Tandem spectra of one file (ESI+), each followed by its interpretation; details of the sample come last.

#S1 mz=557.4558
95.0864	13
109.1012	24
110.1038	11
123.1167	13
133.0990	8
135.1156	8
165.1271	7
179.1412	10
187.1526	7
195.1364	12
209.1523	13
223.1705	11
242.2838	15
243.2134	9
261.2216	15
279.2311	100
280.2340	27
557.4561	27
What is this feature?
Ion formula C36H61O4+; adduct and structure open. Class: Fatty Acyls. Estimated probability 1.00. Observed at 533 s.
Peak assignments: 557.4561: C36H61O4+ (precursor) | 279.2311: C18H31O2+ | 261.2216: C18H29O+ | 223.1705: C14H23O2+ | 209.1523: C13H21O2+ | 195.1364: C12H19O2+ | 165.1271: C11H17O+ | 135.1156: C10H15+ | 123.1167: C9H15+ | 109.1012: C8H13+ | 95.0864: C7H11+

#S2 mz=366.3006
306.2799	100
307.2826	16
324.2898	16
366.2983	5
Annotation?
Ion C22H40NO3+, likely [M+H]+ of C22H39NO3; structure open. Estimated probability 0.93. Observed at 544 s.
Structure candidates for C22H39NO3 [M+H]+, most likely first: CCCCCC=CCC=CCCCCCCCC(=O)NCCOC(C)=O (in silico) 0.16 | not listed 0.84
Peak assignments: 366.2983: C22H40NO3+ (precursor) | 324.2898: C20H38NO2+ | 306.2799: C20H36NO+

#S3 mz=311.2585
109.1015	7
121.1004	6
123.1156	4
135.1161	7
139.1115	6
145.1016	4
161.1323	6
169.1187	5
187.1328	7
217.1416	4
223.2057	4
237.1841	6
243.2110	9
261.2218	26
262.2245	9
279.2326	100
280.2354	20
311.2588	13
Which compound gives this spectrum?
Ion formula C19H35O3+; adduct and structure open. Class: Fatty Acyls. Estimated probability 1.00. Observed at 549 s.
Peak assignments: 311.2588: C19H35O3+ (precursor) | 279.2326: C18H31O2+ | 261.2218: C18H29O+ | 243.2110: C18H27+ | 237.1841: C15H25O2+ | 223.2057: C15H27O+ | 187.1328: C10H19O3+ | 161.1323: C12H17+ | 145.1016: C11H13+ | 139.1115: C9H15O+ | 135.1161: C10H15+ | 123.1156: C9H15+ | 121.1004: C9H13+ | 109.1015: C8H13+

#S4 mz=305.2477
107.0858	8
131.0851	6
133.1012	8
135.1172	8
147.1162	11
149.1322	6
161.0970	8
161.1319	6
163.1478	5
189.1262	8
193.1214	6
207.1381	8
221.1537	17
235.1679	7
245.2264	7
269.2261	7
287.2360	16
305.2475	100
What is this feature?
[M+H]+ of C20H32O2. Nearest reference: FA 20:4; the fit is partial. Double-bond position and branching are not determined. Observed at 561 s.
Peak assignments: 305.2475: C20H33O2+ (precursor) | 287.2360: C20H31O+ | 269.2261: C20H29+ | 245.2264: C18H29+ | 235.1679: C15H23O2+ | 221.1537: C14H21O2+ | 207.1381: C13H19O2+ | 193.1214: C12H17O2+ | 189.1262: C13H17O+ | 163.1478: C12H19+ | 161.1319: C12H17+ | 161.0970: C11H13O+ | 149.1322: C11H17+ | 147.1162: C11H15+ | 135.1172: C10H15+ | 133.1012: C10H13+ | 131.0851: C10H11+ | 107.0858: C8H11+

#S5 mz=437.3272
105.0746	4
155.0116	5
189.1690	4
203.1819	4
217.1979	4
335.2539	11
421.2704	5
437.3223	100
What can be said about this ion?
Unassigned. Observed at 579 s.

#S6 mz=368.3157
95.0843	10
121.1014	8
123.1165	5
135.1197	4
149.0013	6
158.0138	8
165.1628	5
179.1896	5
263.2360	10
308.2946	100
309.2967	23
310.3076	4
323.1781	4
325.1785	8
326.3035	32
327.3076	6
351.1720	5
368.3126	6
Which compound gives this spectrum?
Ion formula C22H42NO3+; adduct and structure open. Estimated probability 0.98. Observed at 585 s.
Peak assignments: 368.3126: C22H42NO3+ (precursor) | 326.3035: C20H40NO2+ | 308.2946: C20H38NO+ | 263.2360: C18H31O+ | 165.1628: C12H21+ | 123.1165: C9H15+ | 121.1014: C9H13+ | 95.0843: C7H11+

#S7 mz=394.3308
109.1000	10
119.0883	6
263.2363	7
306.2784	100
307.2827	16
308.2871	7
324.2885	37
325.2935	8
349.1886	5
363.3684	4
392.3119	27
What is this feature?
Ion formula C24H44NO3+; adduct and structure open. Estimated probability 0.95. Observed at 592 s.
Peak assignments: 324.2885: C20H38NO2+ | 306.2784: C20H36NO+ | 263.2363: C18H31O+ | 109.1000: C8H13+

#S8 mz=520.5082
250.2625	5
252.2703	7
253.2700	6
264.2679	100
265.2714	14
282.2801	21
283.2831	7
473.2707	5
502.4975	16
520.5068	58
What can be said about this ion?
Ion formula C34H66NO2+; adduct and structure open. Class: Sphingolipids. Estimated probability 1.00. Observed at 597 s.
Peak assignments: 520.5068: C34H66NO2+ (precursor) | 502.4975: C34H64NO+ | 282.2801: C18H36NO+ | 264.2679: C18H34N+

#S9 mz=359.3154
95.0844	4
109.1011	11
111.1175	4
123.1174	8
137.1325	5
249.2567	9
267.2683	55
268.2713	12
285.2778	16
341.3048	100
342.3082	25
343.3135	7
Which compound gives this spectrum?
Ion formula C21H43O4+; adduct and structure open. Class: Glycerolipids. Estimated probability 1.00. Observed at 606 s.
Peak assignments: 341.3048: C21H41O3+ | 285.2778: C18H37O2+ | 267.2683: C18H35O+ | 249.2567: C18H33+ | 137.1325: C10H17+ | 123.1174: C9H15+ | 111.1175: C8H15+ | 109.1011: C8H13+ | 95.0844: C7H11+

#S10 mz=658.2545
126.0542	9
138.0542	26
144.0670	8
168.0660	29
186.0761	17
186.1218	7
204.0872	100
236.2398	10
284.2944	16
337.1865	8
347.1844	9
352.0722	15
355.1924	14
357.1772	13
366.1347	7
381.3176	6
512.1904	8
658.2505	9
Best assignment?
Ion formula C26H44NO18+; adduct and structure open. Class: Organooxygen compounds. Estimated probability 0.99. Observed at 608 s.
Peak assignments: 658.2505: C26H44NO18+ (precursor) | 352.0722: C8H18NO14+ | 347.1844: C20H27O5+ | 337.1865: C15H29O8+ | 284.2944: C18H38NO+ | 204.0872: C8H14NO5+ | 186.0761: C8H12NO4+ | 168.0660: C8H10NO3+ | 138.0542: C7H8NO2+ | 126.0542: C6H8NO2+

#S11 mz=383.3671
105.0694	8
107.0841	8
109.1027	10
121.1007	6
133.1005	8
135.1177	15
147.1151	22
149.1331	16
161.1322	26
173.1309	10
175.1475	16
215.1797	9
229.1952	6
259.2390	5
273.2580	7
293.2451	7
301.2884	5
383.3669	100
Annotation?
Ion formula C28H47+; adduct and structure open. Estimated probability 1.00. Observed at 631 s.
Structure candidates, most likely first: Campesterol, CC(C)C(C)CCC(C)C1CCC2C3CC=C4CC(O)CCC4(C)C3CCC12C as [M+H-H2O]+ 0.30 | 6alpha-hydroxycampestanol, CC(C)C(C)CCC(C)C1CCC2C3CC(O)C4CC(O)CCC4(C)C3CCC12C as [M+H-2H2O]+ 0.04 | not listed 0.66
Peak assignments: 383.3669: C28H47+ (precursor) | 301.2884: C22H37+ | 273.2580: C20H33+ | 229.1952: C17H25+ | 215.1797: C16H23+ | 175.1475: C13H19+ | 161.1322: C12H17+ | 149.1331: C11H17+ | 135.1177: C10H15+ | 133.1005: C10H13+ | 121.1007: C9H13+ | 105.0694: C8H9+

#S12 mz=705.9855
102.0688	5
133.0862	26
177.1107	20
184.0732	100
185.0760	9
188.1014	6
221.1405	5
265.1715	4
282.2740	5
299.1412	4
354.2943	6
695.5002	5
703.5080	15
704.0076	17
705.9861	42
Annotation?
Ion C18H21BrF3KN5O14+; neutral C18H21BrF3N5O14, RDBE 9; structure open. Observed at 634 s.
Peak assignments: 705.9861: C18H21BrF3KN5O14+ (precursor) | 133.0862: C6H13O3+

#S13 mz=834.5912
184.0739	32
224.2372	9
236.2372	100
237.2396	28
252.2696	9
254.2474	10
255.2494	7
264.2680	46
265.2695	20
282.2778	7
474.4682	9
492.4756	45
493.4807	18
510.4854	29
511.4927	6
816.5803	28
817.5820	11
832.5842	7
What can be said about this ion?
Formula C44H83NO13 ([M+H]+), rings plus double bonds: 4. No structure assigned. Observed at 644 s.
Peak assignments: 816.5803: C44H82NO12+ | 510.4854: C32H64NO3+ | 492.4756: C32H62NO2+ | 474.4682: C32H60NO+ | 282.2778: C18H36NO+ | 264.2680: C18H34N+ | 254.2474: C16H32NO+ | 252.2696: C17H34N+ | 236.2372: C16H30N+ | 224.2372: C15H30N+ | 184.0739: C9H12O4+•

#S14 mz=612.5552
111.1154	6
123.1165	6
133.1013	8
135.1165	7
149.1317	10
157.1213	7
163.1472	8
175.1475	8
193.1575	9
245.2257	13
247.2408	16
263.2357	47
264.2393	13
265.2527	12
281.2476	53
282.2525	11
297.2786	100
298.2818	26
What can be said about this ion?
Ion C37H74NO5+, likely [M+NH4]+ of C37H70O5; structure open. Class: Fatty Acyls. Estimated probability 0.92. Observed at 647 s.
Peak assignments: 297.2786: C19H37O2+ | 281.2476: C18H33O2+ | 265.2527: C18H33O+ | 263.2357: C18H31O+ | 247.2408: C18H31+ | 245.2257: C18H29+ | 193.1575: C13H21O+ | 175.1475: C13H19+ | 163.1472: C12H19+ | 157.1213: C9H17O2+ | 149.1317: C11H17+ | 135.1165: C10H15+ | 133.1013: C10H13+ | 123.1165: C9H15+

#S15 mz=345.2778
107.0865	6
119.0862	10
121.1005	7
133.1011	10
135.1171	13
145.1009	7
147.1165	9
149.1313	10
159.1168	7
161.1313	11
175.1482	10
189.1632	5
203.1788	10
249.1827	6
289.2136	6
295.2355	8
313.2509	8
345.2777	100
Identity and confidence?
Ion formula C23H37O2+; adduct and structure open. Estimated probability 1.00. Observed at 647 s.
Peak assignments: 345.2777: C23H37O2+ (precursor) | 313.2509: C22H33O+ | 289.2136: C19H29O2+ | 249.1827: C16H25O2+ | 203.1788: C15H23+ | 189.1632: C14H21+ | 175.1482: C13H19+ | 161.1313: C12H17+ | 159.1168: C12H15+ | 149.1313: C11H17+ | 147.1165: C11H15+ | 145.1009: C11H13+ | 135.1171: C10H15+ | 133.1011: C10H13+ | 121.1005: C9H13+ | 119.0862: C9H11+ | 107.0865: C8H11+

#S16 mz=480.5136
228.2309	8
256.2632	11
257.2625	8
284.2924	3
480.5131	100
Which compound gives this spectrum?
Ion C32H66NO+, likely [M+H]+ of C32H65NO; structure open. Estimated probability 0.97. Observed at 648 s.
Structure candidates for C32H65NO [M+H]+, most likely first: N-octadecyltetradecanamide, CCCCCCCCCCCCCCCCCCNC(=O)CCCCCCCCCCCCC 0.46 | N-hexadecylhexadecanamide, CCCCCCCCCCCCCCCCNC(=O)CCCCCCCCCCCCCCC 0.17 | not listed 0.37
Peak assignments: 480.5131: C32H66NO+ (precursor) | 284.2924: C18H38NO+ | 256.2632: C16H34NO+ | 228.2309: C14H30NO+

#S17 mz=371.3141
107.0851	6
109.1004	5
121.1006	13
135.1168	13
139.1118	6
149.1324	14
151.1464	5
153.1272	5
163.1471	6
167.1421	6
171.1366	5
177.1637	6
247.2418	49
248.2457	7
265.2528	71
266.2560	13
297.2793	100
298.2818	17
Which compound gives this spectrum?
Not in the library, but it fragments like Methyl 12-hydroxyoctadecanoate (CCCCCCC(O)CCCCCCCCCCC(=O)OC) offset by +56.0262 = +C3H4O. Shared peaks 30, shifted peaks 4. Ion C22H43O4+, neutral C22H42O4. The formula is firmer than the structure. Observed at 669 s.
Peak assignments: 297.2793: C19H37O2+ | 265.2528: C18H33O+ | 177.1637: C13H21+ | 171.1366: C10H19O2+ | 167.1421: C11H19O+ | 163.1471: C12H19+ | 153.1272: C10H17O+ | 149.1324: C11H17+ | 139.1118: C9H15O+ | 135.1168: C10H15+ | 121.1006: C9H13+ | 109.1004: C8H13+ | 107.0851: C8H11+

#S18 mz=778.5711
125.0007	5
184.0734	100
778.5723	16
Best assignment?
Ion formula C45H81NO7P+; adduct and structure open. Estimated probability 0.93. Observed at 671 s.
Peak assignments: 778.5723: C45H81NO7P+ (precursor) | 184.0734: C5H15NO4P+ | 125.0007: C2H6O4P+

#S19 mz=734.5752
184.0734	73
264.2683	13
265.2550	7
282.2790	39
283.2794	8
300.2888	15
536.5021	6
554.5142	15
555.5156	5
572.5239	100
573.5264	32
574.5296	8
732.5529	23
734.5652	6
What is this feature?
C40H80NO10+ fits the precursor and fragments; [M+H]+ of C40H79NO10. Structure not assigned. Observed at 683 s.
Peak assignments: 572.5239: C34H70NO5+ | 554.5142: C34H68NO4+ | 536.5021: C34H66NO3+ | 300.2888: C18H38NO2+ | 282.2790: C18H36NO+ | 264.2683: C18H34N+ | 184.0734: C9H12O4+•

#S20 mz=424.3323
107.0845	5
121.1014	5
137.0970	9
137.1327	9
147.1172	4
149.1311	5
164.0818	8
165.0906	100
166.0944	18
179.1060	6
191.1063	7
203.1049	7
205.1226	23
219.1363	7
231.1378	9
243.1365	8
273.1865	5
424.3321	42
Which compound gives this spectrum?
Precursor ion composition C29H44O2+; no structure assigned. Observed at 700 s.
Peak assignments: 424.3321: C29H44O2+ (precursor) | 273.1865: C18H25O2+ | 243.1365: C16H19O2+ | 231.1378: C15H19O2+ | 219.1363: C14H19O2+ | 205.1226: C13H17O2+ | 203.1049: C13H15O2+ | 191.1063: C12H15O2+ | 179.1060: C11H15O2+ | 165.0906: C10H13O2+ | 149.1311: C11H17+ | 147.1172: C11H15+ | 137.1327: C10H17+ | 137.0970: C9H13O+ | 121.1014: C9H13+ | 107.0845: C8H11+

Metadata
Organism: Homo sapiens
MS platform: maXis
Study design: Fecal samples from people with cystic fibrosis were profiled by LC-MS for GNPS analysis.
Clinical group: cystic fibrosis
Material: feces
Dataset: CF Fecal study
